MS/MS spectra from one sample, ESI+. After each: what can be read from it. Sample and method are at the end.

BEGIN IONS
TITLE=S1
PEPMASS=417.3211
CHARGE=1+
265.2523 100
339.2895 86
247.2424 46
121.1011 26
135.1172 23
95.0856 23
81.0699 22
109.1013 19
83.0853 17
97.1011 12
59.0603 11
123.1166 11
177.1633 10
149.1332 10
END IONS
Ion C23H45O6+, likely [M+H]+ of C23H44O6; structure open. Confidence 0.99. tR 3.5 min. CE 30.
Peak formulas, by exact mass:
81.0699 C6H9+
83.0853 C6H11+
95.0856 C7H11+
97.1011 C7H13+
109.1013 C8H13+
121.1011 C9H13+
123.1166 C9H15+
135.1172 C10H15+
149.1332 C11H17+
177.1633 C13H21+
265.2523 C18H33O+
339.2895 C21H39O3+ (loss of C2H6O3)

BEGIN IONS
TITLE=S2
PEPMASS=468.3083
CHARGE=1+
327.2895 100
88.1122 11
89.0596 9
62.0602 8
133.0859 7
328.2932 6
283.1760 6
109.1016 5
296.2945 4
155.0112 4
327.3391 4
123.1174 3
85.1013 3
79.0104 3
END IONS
[M+H]+ of LPE 17:0, C22H46NO7P (rule-based lipid annotation). tR 3.6 min. CE 30.
Peak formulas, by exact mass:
62.0602 C2H8NO+
88.1122 C5H14N+
89.0596 C4H9O2+
109.1016 C8H13+
133.0859 C6H13O3+
155.0112 C3H8O5P+
296.2945 C19H38NO+
327.2895 C20H39O3+

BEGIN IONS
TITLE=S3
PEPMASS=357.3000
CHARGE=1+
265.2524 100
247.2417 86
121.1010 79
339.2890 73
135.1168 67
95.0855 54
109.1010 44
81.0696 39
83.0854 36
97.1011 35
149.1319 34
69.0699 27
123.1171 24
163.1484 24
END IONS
[M+H]+ of MG 18:1, C21H40O4; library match, given at the level the spectrum supports. Double-bond position and branching are not determined. Compound class: monoacylglycerol. tR 3.5 min. CE 30.
Peak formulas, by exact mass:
69.0699 C5H9+
81.0696 C6H9+
83.0854 C6H11+
95.0855 C7H11+
97.1011 C7H13+
109.1010 C8H13+
121.1010 C9H13+
123.1171 C9H15+
135.1168 C10H15+
149.1319 C11H17+
163.1484 C12H19+
247.2417 C18H31+
265.2524 C18H33O+ (loss of C3H8O3)
339.2890 C21H39O3+ (loss of H2O)

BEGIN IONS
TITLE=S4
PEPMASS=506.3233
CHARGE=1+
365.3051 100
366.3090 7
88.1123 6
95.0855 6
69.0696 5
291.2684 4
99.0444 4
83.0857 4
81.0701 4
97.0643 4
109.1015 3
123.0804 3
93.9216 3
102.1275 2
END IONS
[M+H]+ of LPE 20:2, C25H48NO7P (rule-based lipid annotation). tR 3.5 min. CE 30.
Peak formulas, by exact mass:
69.0696 C5H9+
88.1123 C5H14N+
95.0855 C7H11+
291.2684 C20H35O+
365.3051 C23H41O3+

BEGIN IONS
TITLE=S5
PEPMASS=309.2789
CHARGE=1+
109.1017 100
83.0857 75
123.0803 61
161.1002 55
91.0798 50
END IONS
The ion is C20H37O2+. Confidence 0.95. tR 3.5 min. CE 30.
Possible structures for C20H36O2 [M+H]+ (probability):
CCOC(=O)CCCCCCCCCCCCC1C=CCC1, p=0.09
(2-cyclohexylcyclohexyl) octanoate, CCCCCCCC(=O)OC1CCCCC1C1CCCCC1, p=0.03
not listed, p=0.88
Peak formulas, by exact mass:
83.0857 C6H11+
109.1017 C8H13+
123.0803 C8H11O+

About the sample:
Organism or sample type: Caenorhabditis elegans
MS platform: Thermo Orbitrap ID-X Tribrid
Method: positive mode lipidomics, C18
Medium: NGM plates with OP50, 51 mM NaCl
Genotype: osm-8(dr170) mutant
Time: day 1 adult
Material: whole worms (day 1 adults)
Sample: sample source: C.Elegans tissue
Study: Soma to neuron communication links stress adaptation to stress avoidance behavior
